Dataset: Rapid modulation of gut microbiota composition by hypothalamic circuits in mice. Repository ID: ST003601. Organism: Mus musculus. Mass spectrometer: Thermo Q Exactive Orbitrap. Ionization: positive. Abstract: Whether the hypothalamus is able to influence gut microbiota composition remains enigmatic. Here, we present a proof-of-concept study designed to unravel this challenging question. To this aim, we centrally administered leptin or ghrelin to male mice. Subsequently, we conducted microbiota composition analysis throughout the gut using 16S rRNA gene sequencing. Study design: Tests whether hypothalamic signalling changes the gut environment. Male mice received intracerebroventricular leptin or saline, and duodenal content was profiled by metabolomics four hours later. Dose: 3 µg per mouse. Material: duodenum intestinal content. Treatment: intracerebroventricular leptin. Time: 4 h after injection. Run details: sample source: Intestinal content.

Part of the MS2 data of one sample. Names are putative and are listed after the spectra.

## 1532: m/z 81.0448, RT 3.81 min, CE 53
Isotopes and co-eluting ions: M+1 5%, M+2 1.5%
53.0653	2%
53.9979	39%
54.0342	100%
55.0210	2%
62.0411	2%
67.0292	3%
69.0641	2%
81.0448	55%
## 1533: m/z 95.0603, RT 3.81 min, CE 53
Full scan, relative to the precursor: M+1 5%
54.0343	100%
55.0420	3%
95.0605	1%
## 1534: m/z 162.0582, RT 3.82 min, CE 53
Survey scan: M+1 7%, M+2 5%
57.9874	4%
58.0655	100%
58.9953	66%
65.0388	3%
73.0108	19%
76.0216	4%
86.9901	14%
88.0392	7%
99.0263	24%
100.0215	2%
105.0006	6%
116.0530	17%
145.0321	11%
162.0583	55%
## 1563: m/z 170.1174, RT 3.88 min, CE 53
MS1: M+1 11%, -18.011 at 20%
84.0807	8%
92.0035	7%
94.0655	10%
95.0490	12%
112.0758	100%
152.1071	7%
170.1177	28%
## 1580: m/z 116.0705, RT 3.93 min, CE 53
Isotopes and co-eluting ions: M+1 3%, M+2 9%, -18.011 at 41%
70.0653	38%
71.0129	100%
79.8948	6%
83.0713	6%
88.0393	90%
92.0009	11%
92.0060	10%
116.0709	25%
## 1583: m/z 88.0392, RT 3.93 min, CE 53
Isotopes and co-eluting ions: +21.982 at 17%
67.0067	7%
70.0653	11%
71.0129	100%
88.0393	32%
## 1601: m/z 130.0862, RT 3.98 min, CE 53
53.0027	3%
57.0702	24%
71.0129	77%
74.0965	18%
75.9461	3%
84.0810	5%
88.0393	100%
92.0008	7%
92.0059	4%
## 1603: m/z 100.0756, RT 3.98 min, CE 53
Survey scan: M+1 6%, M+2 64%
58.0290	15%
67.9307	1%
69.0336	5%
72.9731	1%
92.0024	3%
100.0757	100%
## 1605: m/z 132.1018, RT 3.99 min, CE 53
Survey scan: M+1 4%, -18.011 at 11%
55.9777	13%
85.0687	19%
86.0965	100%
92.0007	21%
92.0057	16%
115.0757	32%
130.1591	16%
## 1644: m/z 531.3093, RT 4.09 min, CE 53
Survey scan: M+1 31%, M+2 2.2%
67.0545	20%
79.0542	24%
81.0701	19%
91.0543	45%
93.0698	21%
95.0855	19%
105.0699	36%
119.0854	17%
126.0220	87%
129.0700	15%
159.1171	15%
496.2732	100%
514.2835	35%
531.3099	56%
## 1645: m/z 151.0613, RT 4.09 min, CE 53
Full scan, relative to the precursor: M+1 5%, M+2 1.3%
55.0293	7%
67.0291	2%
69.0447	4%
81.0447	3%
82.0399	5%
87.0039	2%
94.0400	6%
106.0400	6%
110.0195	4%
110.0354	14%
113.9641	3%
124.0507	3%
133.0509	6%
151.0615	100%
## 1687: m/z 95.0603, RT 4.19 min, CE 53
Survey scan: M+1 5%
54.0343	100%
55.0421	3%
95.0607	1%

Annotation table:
1532 (81.0448): Ion C4H5N2+, likely [M+H]+ of C4H4N2; structure open. Confidence 0.90.
Ranked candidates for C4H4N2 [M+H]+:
Pyrimidine, c1cncnc1, p=30%
Pyrazine, c1cnccn1, p=17%
Succinonitrile, N#CCCC#N, p=9%
Pyridazine, c1ccnnc1, p=8%
cyclobut-3-ene-1,2-diimine, N=c1ccc1=N, p=6%
not listed, p=30%
Annotated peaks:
54.0342 C3H4N+ loss of HCN
81.0448 C4H5N2+ (precursor)
1533 (95.0603): Ion formula C5H7N2+; adduct and structure open.
Annotated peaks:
54.0343 C3H4N+ loss of C2H3N
95.0605 C5H7N2+ (precursor)
1534 (162.0582): Ion C6H12NO2S+, likely [M+H]+ of C6H11NO2S; structure open. Likely class: Carboxylic acids and derivatives. Confidence 1.00.
Ranked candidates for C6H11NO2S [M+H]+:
CC1(C)NC(C(=O)O)CS1, p=29%
2-ethyl-1,3-thiazolidine-4-carboxylic acid, CCC1NC(C(=O)O)CS1, p=24%
6-methylthiomorpholine-3-carboxylic acid, CC1CNC(C(=O)O)CS1, p=4%
not listed, p=43%
Annotated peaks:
58.0655 C3H8N+
58.9953 C2H3S+
73.0108 C3H5S+ loss of C3H7NO2
86.9901 C3H3OS+ loss of C3H9NO
88.0392 C3H6NO2+ loss of C3H6S
99.0263 C5H7S+ loss of CH5NO2
105.0006 C3H5O2S+ loss of C3H7N
116.0530 C5H10NS+ loss of CH2O2
145.0321 C6H9O2S+ loss of NH3
162.0583 C6H12NO2S+ (precursor)
1563 (170.1174): Ion formula C9H16NO2+; adduct and structure open. Confidence 1.00.
Annotated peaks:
84.0807 C5H10N+ loss of C4H6O2
94.0655 C6H8N+ loss of C3H8O2
95.0490 C6H7O+ loss of C3H9NO
112.0758 C6H10NO+ loss of C3H6O
152.1071 C9H14NO+ loss of H2O
170.1177 C9H16NO2+ (precursor)
1580 (116.0705): Ion C5H10NO2+, likely [M+H]+ of C5H9NO2; structure open. Confidence 0.96.
Annotated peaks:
70.0653 C4H8N+ loss of CH2O2
71.0129 C3H3O2+ loss of C2H7N
88.0393 C3H6NO2+ loss of C2H4
116.0709 C5H10NO2+ (precursor)
1583 (88.0392): Ion formula C3H6NO2+; adduct and structure open. Confidence 1.00.
Annotated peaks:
71.0129 C3H3O2+ loss of NH3
88.0393 C3H6NO2+ (precursor)
1601 (130.0862): Ion C6H12NO2+, likely [M+H]+ of C6H11NO2; structure open. Confidence 0.94.
Ranked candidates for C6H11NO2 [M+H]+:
CC(C)NC(=O)C=CO (in silico), p=9%
3-propoxyprop-2-enamide, CCCOC=CC(N)=O, p=3%
3-hydroxy-N-propylprop-2-enamide, CCCNC(=O)C=CO, p=3%
not listed, p=85%
Annotated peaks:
57.0702 C4H9+ loss of C2H3NO2
71.0129 C3H3O2+ loss of C3H9N
74.0965 C4H12N+ loss of C2O2
84.0810 C5H10N+ loss of CH2O2
88.0393 C3H6NO2+ loss of C3H6
1603 (100.0756): Ion formula C5H10NO+; adduct and structure open.
Ranked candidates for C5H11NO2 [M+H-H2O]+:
Methyl 4-aminobutyrate, COC(=O)CCCN, p=12%
not listed, p=88%
Annotated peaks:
58.0290 C2H4NO+ loss of C3H6
69.0336 C4H5O+ loss of CH5N
100.0757 C5H10NO+ (precursor)
1605 (132.1018): Ion C6H14NO2+, likely [M+H]+ of C6H13NO2; structure open. Likely class: Carboxylic acids and derivatives.
Ranked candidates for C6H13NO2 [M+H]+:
Isoleucine, CCC(C)C(N)C(=O)O, p=14%
(2-amino-3-methylbutan-2-yl) formate, CC(C)C(C)(N)OC=O, p=3%
not listed, p=83%
Annotated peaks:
86.0965 C5H12N+ loss of CH2O2
115.0757 C6H11O2+ loss of NH3
1644 (531.3093): Best ion formula, uncertain: C26H47N2O7S+. This ion alone may not settle the call.
Annotated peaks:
67.0545 C5H7+
79.0542 C6H7+
81.0701 C6H9+
91.0543 C7H7+
93.0698 C7H9+
95.0855 C7H11+
105.0699 C8H9+
119.0854 C9H11+
126.0220 C2H8NO3S+
129.0700 C10H9+
159.1171 C12H15+
496.2732 C26H42NO6S+ loss of H2O + NH3
514.2835 C26H44NO7S+ loss of NH3
531.3099 C26H47N2O7S+ (precursor)
1645 (151.0613): Ion formula C6H7N4O+; adduct and structure open. Likely class: Imidazopyrimidines.
Annotated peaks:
55.0293 C2H3N2+ loss of C4H4N2O
67.0291 C3H3N2+ loss of C3H4N2O
69.0447 C3H5N2+ loss of C3H2N2O
81.0447 C4H5N2+ loss of C2H2N2O
82.0399 C3H4N3+ loss of C3H3NO
94.0400 C4H4N3+ loss of C2H3NO
106.0400 C5H4N3+ loss of CH3NO
110.0354 C4H4N3O+ loss of C2H3N
124.0507 C5H6N3O+ loss of HCN
133.0509 C6H5N4+ loss of H2O
151.0615 C6H7N4O+ (precursor)
1687 (95.0603): Ion formula C5H7N2+; adduct and structure open. Confidence 1.00.
Annotated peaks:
54.0343 C3H4N+ loss of C2H3N
95.0607 C5H7N2+ (precursor)
